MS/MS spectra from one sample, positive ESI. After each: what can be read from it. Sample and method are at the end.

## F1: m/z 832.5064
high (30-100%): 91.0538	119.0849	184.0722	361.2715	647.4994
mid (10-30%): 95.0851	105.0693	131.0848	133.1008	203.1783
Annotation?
phosphatidylserine; PS 40:8; C46H74NO10P; [M+H]+. Only the total of carbons and double bonds is known. Retention 37.8 min.
Peaks: 91.0538: C7H7+ | 95.0851: C7H11+ | 105.0693: C8H9+ | 119.0849: C9H11+ | 131.0848: C10H11+ | 133.1008: C10H13+ | 203.1783: C15H23+ | 361.2715: C23H37O3+

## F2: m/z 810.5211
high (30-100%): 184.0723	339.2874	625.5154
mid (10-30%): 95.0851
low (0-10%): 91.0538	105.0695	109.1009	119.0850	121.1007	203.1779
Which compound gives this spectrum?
[M+H]+ of PS 38:5, C44H76NO10P (rule-based lipid annotation). Sum composition; the individual chains are not resolved. Retention 44.5 min.
Peaks: 91.0538: C7H7+ | 95.0851: C7H11+ | 105.0695: C8H9+ | 109.1009: C8H13+ | 119.0850: C9H11+ | 121.1007: C9H13+ | 203.1779: C15H23+ | 339.2874: C21H39O3+

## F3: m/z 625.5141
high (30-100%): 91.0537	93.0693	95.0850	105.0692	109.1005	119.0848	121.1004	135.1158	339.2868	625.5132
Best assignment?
Likely formula C41H70O5 ([M+H-H2O]+, ion C41H69O4+). Likely class: Glycerolipids. Estimated probability 0.98. Retention 42.9 min.
Peaks: 91.0537: C7H7+ | 93.0693: C7H9+ | 95.0850: C7H11+ | 105.0692: C8H9+ | 109.1005: C8H13+ | 119.0848: C9H11+ | 121.1004: C9H13+ | 135.1158: C10H15+ | 339.2868: C21H39O3+ | 625.5132: C41H69O4+ precursor

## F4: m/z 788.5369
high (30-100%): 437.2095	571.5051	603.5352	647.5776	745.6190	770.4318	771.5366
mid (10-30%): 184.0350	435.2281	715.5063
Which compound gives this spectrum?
[M+H]+ of PS 36:2, C42H78NO10P (rule-based lipid annotation). Only the total of carbons and double bonds is known. Retention 36.0 min.
Peaks: 184.0350: C4H11NO5P+ | 571.5051: C38H67O3+ | 771.5366: C42H78NO9P+•

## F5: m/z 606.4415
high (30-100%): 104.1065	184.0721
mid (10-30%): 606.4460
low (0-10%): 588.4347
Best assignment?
Fragments are those of a lysophosphatidylcholine. Mass fits LPC 24:1, C32H64NO7P, as [M+H]+. The chain is known only by its carbons and double bonds. Retention 36.2 min.
Peaks: 104.1065: C5H14NO+ | 184.0721: C5H15NO4P+ | 588.4347: C32H63NO6P+ (H2O lost) | 606.4460: C32H65NO7P+ precursor

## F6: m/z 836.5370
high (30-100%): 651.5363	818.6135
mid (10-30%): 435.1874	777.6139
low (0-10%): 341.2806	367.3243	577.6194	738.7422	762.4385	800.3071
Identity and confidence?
Fragments are those of a phosphatidylserine. Mass fits PS 40:6, C46H78NO10P, as [M+H]+. Retention 34.2 min.
Peaks: 341.2806: C24H37O+

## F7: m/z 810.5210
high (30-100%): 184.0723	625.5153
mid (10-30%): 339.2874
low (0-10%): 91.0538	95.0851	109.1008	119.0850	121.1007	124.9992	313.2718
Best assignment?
phosphatidylserine; PS 38:5; C44H76NO10P; [M+H]+. Retention 43.5 min.
Peaks: 91.0538: C7H7+ | 95.0851: C7H11+ | 109.1008: C8H13+ | 313.2718: C19H37O3+ | 339.2874: C21H39O3+

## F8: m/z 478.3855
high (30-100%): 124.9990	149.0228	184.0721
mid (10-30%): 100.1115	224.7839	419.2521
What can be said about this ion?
Unassigned. Retention 39.2 min.

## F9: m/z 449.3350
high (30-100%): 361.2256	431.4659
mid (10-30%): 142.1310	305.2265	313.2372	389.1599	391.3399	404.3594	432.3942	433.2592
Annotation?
No confident match or formula. Retention 32.3 min.

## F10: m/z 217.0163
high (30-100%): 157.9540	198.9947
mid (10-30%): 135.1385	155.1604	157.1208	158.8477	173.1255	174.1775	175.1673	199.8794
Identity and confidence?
Not annotated. Retention 32.1 min.

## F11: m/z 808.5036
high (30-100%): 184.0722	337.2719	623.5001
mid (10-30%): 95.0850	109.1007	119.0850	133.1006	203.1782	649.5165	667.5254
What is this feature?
PS 38:6, C44H74NO10P, [M+H]+; phosphatidylserine by its class-specific fragments. Only the total of carbons and double bonds is known. Retention 38.9 min.
Peaks: 95.0850: C7H11+ | 109.1007: C8H13+ | 119.0850: C9H11+ | 133.1006: C10H13+ | 203.1782: C15H23+ | 337.2719: C21H37O3+ | 649.5165: C43H69O4+ (CH6NO6P lost) | 667.5254: C43H71O5+ (CH4NO5P lost)

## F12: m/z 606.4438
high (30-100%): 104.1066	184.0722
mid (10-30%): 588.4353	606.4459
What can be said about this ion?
LPC 24:1, C32H64NO7P, [M+H]+; lysophosphatidylcholine by its class-specific fragments. Double-bond position and branching are not determined. Retention 37.2 min.
Peaks: 104.1066: C5H14NO+ | 184.0722: C5H15NO4P+ | 588.4353: C32H63NO6P+ (H2O lost) | 606.4459: C32H65NO7P+ precursor

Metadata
Sample origin: Mus musculus
Preparation in this study: Modified Folch chloroform-methanol-water extraction; lipid layer in methanol; nanoUPLC HSS T3 column, 90 min gradient; Velos Orbitrap, HCD and CID, positive mode.
Method: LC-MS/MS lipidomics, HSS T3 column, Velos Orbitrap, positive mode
Strain: C57BL/6J
Material: lung
Data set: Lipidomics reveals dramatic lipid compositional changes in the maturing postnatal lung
